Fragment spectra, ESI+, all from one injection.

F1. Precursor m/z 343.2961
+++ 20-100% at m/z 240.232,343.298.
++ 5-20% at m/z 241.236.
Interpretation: Ion formula C19H39N2O3+; adduct and structure open. RT = 181 s

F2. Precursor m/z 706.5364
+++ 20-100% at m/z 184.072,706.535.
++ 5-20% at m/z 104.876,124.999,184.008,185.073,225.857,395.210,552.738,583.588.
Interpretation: Peaks explained: 184.072 C5H15NO4P+, 124.999 C2H6O4P+. Fragments are those of a phosphatidylcholine. Mass fits PC 30:0, C38H76NO8P, as [M+H]+. RT = 381 s

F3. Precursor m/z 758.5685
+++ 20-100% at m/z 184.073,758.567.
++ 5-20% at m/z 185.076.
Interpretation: [M+H]+ of PC 34:2, C42H80NO8P (rule-based lipid annotation). RT = 389 s

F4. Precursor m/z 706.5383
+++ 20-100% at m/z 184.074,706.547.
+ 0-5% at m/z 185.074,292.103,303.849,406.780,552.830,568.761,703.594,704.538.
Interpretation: Fragments are those of a phosphatidylcholine. Mass fits PC 30:0, C38H76NO8P, as [M+H]+. RT = 411 s

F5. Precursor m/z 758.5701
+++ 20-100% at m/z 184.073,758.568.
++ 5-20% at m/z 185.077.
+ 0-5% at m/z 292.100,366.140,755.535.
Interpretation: Lipid: PC 34:2 (C42H80NO8P, [M+H]+). RT = 422 s

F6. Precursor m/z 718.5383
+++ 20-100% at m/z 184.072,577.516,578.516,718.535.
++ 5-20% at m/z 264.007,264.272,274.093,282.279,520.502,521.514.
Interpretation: Peaks explained: 578.516 C36H68NO4+, 577.516 C37H69O4+, 282.279 C18H36NO+, 184.072 C5H15NO4P+. Ion formula C39H77NO8P+; adduct and structure open. Likely class: Glycerophospholipids. RT = 447 s

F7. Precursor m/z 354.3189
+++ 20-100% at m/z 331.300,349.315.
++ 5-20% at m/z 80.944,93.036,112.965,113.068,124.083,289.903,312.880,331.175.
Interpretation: Unknown. RT = 482 s

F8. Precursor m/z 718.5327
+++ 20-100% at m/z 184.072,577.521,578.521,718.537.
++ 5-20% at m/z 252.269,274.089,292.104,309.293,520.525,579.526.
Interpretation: Peaks explained: 577.521 C37H69O4+, 252.269 C17H34N+, 184.072 C5H15NO4P+. Ion formula C39H77NO8P+; adduct and structure open. RT = 497 s

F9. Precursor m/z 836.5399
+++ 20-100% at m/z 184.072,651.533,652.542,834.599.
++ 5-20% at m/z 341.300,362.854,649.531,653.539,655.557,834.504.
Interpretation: Fragment formulas: 652.542 C39H75NO4P+, 649.531 C40H74O4P+. [M+H]+ of PS 40:6, C46H78NO10P (rule-based lipid annotation). RT = 516 s

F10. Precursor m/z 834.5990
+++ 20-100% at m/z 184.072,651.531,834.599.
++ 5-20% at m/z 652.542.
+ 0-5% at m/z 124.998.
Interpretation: Fragments are those of a phosphatidylcholine. Mass fits PC 40:6, C48H84NO8P, as [M+H]+. Sum composition; the individual chains are not resolved. RT = 537 s

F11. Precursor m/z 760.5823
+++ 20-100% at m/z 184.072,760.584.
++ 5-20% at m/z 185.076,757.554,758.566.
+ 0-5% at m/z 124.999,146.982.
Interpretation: C42H83NO8P+; most likely C42H82NO8P as [M+H]+. No structure assigned. RT = 555 s

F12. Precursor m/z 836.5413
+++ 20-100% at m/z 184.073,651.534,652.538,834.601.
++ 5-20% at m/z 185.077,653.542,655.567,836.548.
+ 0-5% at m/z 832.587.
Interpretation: Main product ions: 655.567 C43H75O4+, 184.073 C5H15NO4P+. C46H79NO10P+; most likely C46H78NO10P as [M+H]+. No structure assigned. Likely class: Glycerophospholipids. RT = 567 s

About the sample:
MS platform: maXis
Run type: blank
Data set: CalTech murine model autism study
MassIVE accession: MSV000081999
